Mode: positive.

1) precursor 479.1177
317.0675 <1000> C16H13O7+ / 318.0671 <272> / 302.0442 <156> / 319.0720 <75> / 150.0680 <63> / 194.2020 <62>
144.0686 <57> / 354.1150 <56> / 371.2115 <55> / 391.1519 <54> / 317.1193 <52> / 178.0884 <51>
227.0778 <51> / 377.2440 <49> / 303.0424 <49> / 221.0781 <45> / 267.1186 <45> / 312.1903 <45>
154.0529 <44> / 361.0937 <43> C18H17O8+ / 203.0162 <38> / 272.0630 <38> / 147.1123 <36> / 201.1047 <36>
285.0392 <36> / 299.0843 <36> / 189.0563 <36> / 225.1421 <36>
Interpretation: Ion formula C22H23O12+; adduct and structure open. Likely class: Flavonoids. Estimated probability 1.00. Observed at 3.4 min.

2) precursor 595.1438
147.0425 <1000> C9H7O2+ / 287.0542 <355> C15H11O6+ / 119.0479 <211> C8H7O+ / 231.0447 <142> / 420.2279 <104> / 148.0480 <97>
277.1095 <89> / 354.1541 <82> / 367.0266 <81> C15H11O11+ / 195.1354 <80> / 201.0255 <80> / 288.0556 <78>
141.0565 <76> / 512.1797 <76> / 209.0161 <71> / 291.1013 <71> C19H15O3+ / 136.0803 <69> / 542.1813 <65>
182.0061 <62> / 319.1503 <62> / 295.0920 <61> / 345.0307 <61> / 168.1036 <60> / 593.3178 <60>
295.1654 <59> / 350.1636 <59> / 473.0915 <58> / 210.1385 <57>
Interpretation: Ion formula C30H27O13+; adduct and structure open. Estimated probability 1.00. Observed at 3.9 min.

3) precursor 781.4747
471.3443 <1000> C30H47O4+ / 437.3402 <555> C30H45O2+ / 455.3468 <509> / 473.3596 <260> C30H49O4+ / 472.3480 <202> / 474.3705 <129>
456.3536 <122> / 361.2361 <115> C22H33O4+ / 438.3420 <113> / 453.3410 <105> C23H49O8+ / 147.0440 <91> C9H7O2+ / 129.0499 <85>
436.3214 <74> / 371.1812 <71> C29H23+ / 457.3441 <70> / 435.3273 <69> / 191.1725 <66> / 185.0321 <62>
265.0414 <61> C5H13O12+ / 226.0105 <60> / 277.2151 <57> C18H29O2+ / 407.2368 <54> C30H31O+ / 379.1990 <53> / 292.2146 <51>
239.1824 <49> / 515.3320 <49> C31H47O6+ / 622.0332 <49> / 299.2051 <48>
Interpretation: Ion C42H69O13+, likely [M+H]+ of C42H68O13; structure open. Estimated probability 0.91. Observed at 4.4 min.

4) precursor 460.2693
119.0856 <1000> C9H11+ / 135.0775 <400> / 445.2457 <288> / 173.0777 <139> / 108.0904 <111> / 135.1031 <103>
107.0834 <97> / 135.1205 <97> / 281.1462 <94> / 217.1085 <79> / 329.1733 <78> C20H25O4+ / 155.0825 <77>
136.0487 <71> / 199.1183 <63> / 120.0882 <63> / 173.1328 <61> C13H17+ / 197.0997 <60> / 129.0558 <58>
321.2201 <58> C23H29O+ / 147.0674 <55> / 163.0380 <55> C9H7O3+ / 359.2233 <55> / 446.2455 <54> / 100.0421 <53>
131.0795 <53> / 197.0765 <51> / 103.0538 <51> C8H7+ / 167.1199 <51>
Interpretation: Ion formula C26H38NO6+; adduct and structure open. Estimated probability 0.98. Observed at 5.4 min.

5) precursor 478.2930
337.2734 <1000> C21H37O3+ / 338.2748 <455> / 306.2821 <225> / 123.1134 <220> / 133.1019 <164> C10H13+ / 137.0941 <135>
175.1453 <133> / 307.2780 <119> / 173.1340 <105> / 254.1597 <104> / 476.3427 <97> / 204.1798 <91>
194.9901 <90> / 299.2676 <86> / 297.1208 <85> / 190.1303 <77> / 278.0989 <74> / 475.3798 <72>
207.1745 <71> C14H23O+ / 403.2863 <69> / 137.1327 <68> C10H17+ / 263.2383 <68> C18H31O+ / 310.1531 <68> / 155.1067 <67> C9H15O2+
376.0770 <67> / 475.0524 <67> / 234.1138 <66> C13H16NO3+ / 289.0269 <66>
Interpretation: Fragments are those of a lysophosphatidylethanolamine. Mass fits LPE 18:2, C23H44NO7P, as [M+H]+. Observed at 5.7 min.

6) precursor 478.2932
337.2753 <1000> C21H37O3+ / 263.2352 <118> C18H31O+ / 306.2813 <110> / 338.2739 <105> / 133.0997 <104> C10H13+ / 95.0936 <84>
95.0849 <84> C7H11+ / 97.0977 <81> / 112.0729 <75> / 147.0679 <73> / 123.1163 <72> C9H15+ / 357.1584 <68>
279.1046 <65> / 168.0689 <59> / 197.1309 <58> / 155.1066 <54> C9H15O2+ / 151.1164 <53> / 370.1402 <51>
251.1342 <50> / 431.1058 <50> / 153.1269 <49> C10H17O+ / 229.1049 <49> / 359.2461 <48> / 165.1255 <46>
137.0922 <46> / 163.1520 <46> / 176.1669 <45> / 376.1702 <45>
Interpretation: lysophosphatidylethanolamine; LPE 18:2; C23H44NO7P; [M+H]+. Observed at 5.7 min.

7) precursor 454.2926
313.2725 <1000> C19H37O3+ / 282.2921 <161> / 314.2723 <126> / 133.0972 <96> / 187.1565 <81> / 175.1095 <70>
255.2105 <60> C19H27+ / 339.2524 <58> C20H35O4+ / 119.0555 <56> / 143.0835 <56> / 239.2329 <54> / 336.1855 <53>
140.9964 <51> / 161.1413 <50> / 249.1909 <50> / 437.3372 <50> / 241.1893 <48> / 175.1512 <47>
337.2537 <47> / 229.1599 <46> C16H21O+ / 243.8711 <46> / 149.1366 <46> / 297.2165 <45> C14H34O4P+ / 105.0699 <44> C8H9+
346.9700 <44> / 157.0678 <43> / 413.3344 <42> / 158.0545 <42>
Interpretation: LPE 16:0, C21H44NO7P, [M+H]+; lysophosphatidylethanolamine by its class-specific fragments. Observed at 6.0 min.

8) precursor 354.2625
200.1285 <1000> C10H18NO3+ / 182.1187 <899> C10H16NO2+ / 312.2494 <510> / 154.1217 <283> C9H16NO+ / 165.0899 <232> C10H13O2+ / 183.1020 <229> C10H15O3+
313.2493 <181> / 136.1120 <180> C9H14N+ / 224.1280 <175> C12H18NO3+ / 295.2408 <172> / 242.1381 <169> C12H20NO4+ / 131.0853 <152> C10H11+
164.1096 <130> / 224.0834 <116> / 137.0976 <110> / 225.1275 <103> / 337.2623 <91> / 149.0301 <86>
128.0388 <81> / 107.0850 <78> C8H11+ / 188.0765 <78> / 108.0792 <73> C7H10N+ / 250.1057 <69> / 309.0810 <69>
140.1017 <68> / 243.1376 <68> / 109.1021 <67> C8H13+ / 252.2485 <63>
Interpretation: Ion formula C20H36NO4+; adduct and structure open. Estimated probability 1.00. Observed at 6.1 min.

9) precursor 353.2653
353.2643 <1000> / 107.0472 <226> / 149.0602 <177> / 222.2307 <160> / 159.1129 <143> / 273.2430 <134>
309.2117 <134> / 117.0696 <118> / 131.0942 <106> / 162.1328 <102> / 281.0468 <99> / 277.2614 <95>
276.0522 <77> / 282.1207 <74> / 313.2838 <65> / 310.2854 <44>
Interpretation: No confident match or formula. Observed at 6.6 min.

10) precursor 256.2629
256.2637 <1000> C16H34NO+ (precursor) / 130.1230 <184> C7H16NO+ / 102.0899 <143> C5H12NO+ / 116.1081 <133> C6H14NO+ / 95.0851 <115> C7H11+ / 190.1729 <104>
197.2078 <75> / 128.0629 <60> / 131.0866 <57>
Interpretation: Ion C16H34NO+, likely [M+H]+ of C16H33NO; structure open. Likely class: Fatty Acyls. Estimated probability 0.95. Observed at 7.2 min.
Ranked candidates for C16H33NO [M+H]+: N,N-dimethyltetradecanamide, CCCCCCCCCCCCCC(=O)N(C)C (0.31); Palmitamide, CCCCCCCCCCCCCCCC(N)=O (0.04); none of these (0.65)

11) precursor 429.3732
165.0893 <1000> C10H13O2+ / 191.1082 <212> / 205.1222 <187> C13H17O2+ / 163.1098 <157> / 219.1377 <139> C14H19O2+ / 201.1210 <138>
175.1122 <137> C12H15O+ / 177.0923 <124> / 137.0937 <96> / 107.0819 <88> / 192.1602 <75> / 206.1271 <72>
190.1262 <71> / 165.1506 <70> / 173.1305 <69> / 121.0934 <68> / 191.1505 <66> / 401.8370 <65>
158.1058 <65> / 139.0941 <62> / 189.0959 <62> / 148.1248 <57> / 176.0831 <57> / 105.0658 <52>
411.3600 <52> C29H47O+ / 139.0746 <50> C8H11O2+ / 179.1408 <50> / 203.1075 <48> C13H15O2+
Interpretation: Ion formula C29H49O2+; adduct and structure open. Estimated probability 0.95. Observed at 9.2 min.

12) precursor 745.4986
195.0014 <1000> C3H9NaO6P+ / 745.5007 <270> C38H75NaO10P+ (precursor) / 551.4928 <252> / 552.5218 <236> / 351.2118 <168> / 573.4874 <162>
678.6089 <121> / 743.2502 <95> / 276.1471 <94> / 125.1007 <93> / 158.9595 <92> / 552.4639 <85>
551.5972 <80> / 533.5053 <78> / 184.0701 <77> / 309.1661 <76> C15H26NaO5+ / 743.5387 <69> / 553.4791 <65>
655.3831 <64> / 517.4850 <63> / 148.0562 <62> / 200.9831 <61> / 553.5200 <59> C35H69O4+ / 433.2275 <58>
462.1918 <57> / 663.2444 <57> / 352.1815 <56> / 227.0899 <55>
Interpretation: Ion formula probably C38H75NaO10P+. Observed at 11.6 min.

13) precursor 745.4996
195.0011 <1000> C3H9NaO6P+ / 551.5111 <120> / 745.4999 <94> C38H75NaO10P+ (precursor) / 573.4811 <83> / 552.4985 <53> / 176.9898 <52>
95.0837 <42> / 725.1862 <36> / 328.2914 <31> / 165.1565 <29> / 197.0055 <27> / 503.2817 <27>
742.4623 <27> / 137.1372 <25> / 109.1020 <24> / 299.2527 <23> / 123.1194 <23> / 439.7947 <23>
119.9802 <23> / 728.4899 <22> / 226.2295 <21> / 193.0279 <21> / 603.5247 <21>
Interpretation: Ion C38H75NaO10P+, likely [M+Na]+ of C38H75O10P; structure open. Likely class: Glycerophospholipids. Estimated probability 0.94. Observed at 12.1 min.

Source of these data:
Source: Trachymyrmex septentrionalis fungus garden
Instrument: maXis
Study design: Fungus gardens of the ant Trachymyrmex septentrionalis were extracted and profiled by LC-MS/MS for metabolomics. Samples are numbered fungus garden extracts with no explicit treatment groups, alongside methanol blanks and standard mixes.
Extract: DCM:MeOH 2:1
Material: fungus garden
Method: C18 UHPLC, maXis Q-TOF ESI
Data set: 20180213 NSF FGA metadata MassIVE
Tags: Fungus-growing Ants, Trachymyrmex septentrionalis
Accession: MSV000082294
